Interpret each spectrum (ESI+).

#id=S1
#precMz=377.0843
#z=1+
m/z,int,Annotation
135.0424,1124,C6H8NaO2+
145.0278,797,C9H5O2+
163.0388,6172,C9H7O3+
165.0544,1731,
179.0330,1022,C9H7O4+
185.0210,758,C9H6NaO3+
197.0422,732,C7H10NaO5+
215.0520,1652,C7H12NaO6+
359.0760,1469,
377.0847,10000,precursor
END
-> Level 3: C16H18O9 | [M+Na]+ | Chlorogenic Acid or isomer | C(=CC(=O)OC1CC(O)(C(=O)O)CC(O)C1O)c1ccc(O)c(O)c1 Ambiguous: Cryptochlorogenic acid (O=C(C=Cc1ccc(O)c(O)c1)OC1C(O)CC(O)(C(=O)O)CC1O) fits too. Elutes at 2.1 min.

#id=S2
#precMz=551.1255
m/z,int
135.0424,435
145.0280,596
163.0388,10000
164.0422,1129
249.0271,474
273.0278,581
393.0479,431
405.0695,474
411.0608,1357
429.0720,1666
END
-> No annotation. Elutes at 2.1 min.

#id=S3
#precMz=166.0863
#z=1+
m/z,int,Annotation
77.0390,365,
79.0547,487,C6H7+ (*c1ccccc1)
91.0541,810,C7H7+ benzyl/tropylium
93.0701,683,C7H9+ (*Cc1ccccc1)
95.0492,659,C6H7O+
103.0541,7583,C8H7+
104.0576,665,
105.0447,1028,
120.0806,10000,C8H10N+ phenylalanine immonium
121.0838,926,
END
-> Putatively Phenylalanine (C9H11NO2, [M+H]+): NC(Cc1ccccc1)C(=O)O. (Organic acids and derivatives > Carboxylic acids and derivatives). Elutes at 0.5 min.

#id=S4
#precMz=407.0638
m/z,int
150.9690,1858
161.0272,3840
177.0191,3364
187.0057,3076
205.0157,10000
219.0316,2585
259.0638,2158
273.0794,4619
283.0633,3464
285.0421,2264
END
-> Unknown. Elutes at 1.3 min.

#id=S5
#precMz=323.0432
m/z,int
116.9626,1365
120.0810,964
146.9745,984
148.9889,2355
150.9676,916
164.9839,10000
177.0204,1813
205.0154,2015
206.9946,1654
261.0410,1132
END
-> Unknown. Elutes at 1.4 min.

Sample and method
Species: Malus domestica
MS platform: maXis
This injection: strain: Granny; material: apple cider
Accession: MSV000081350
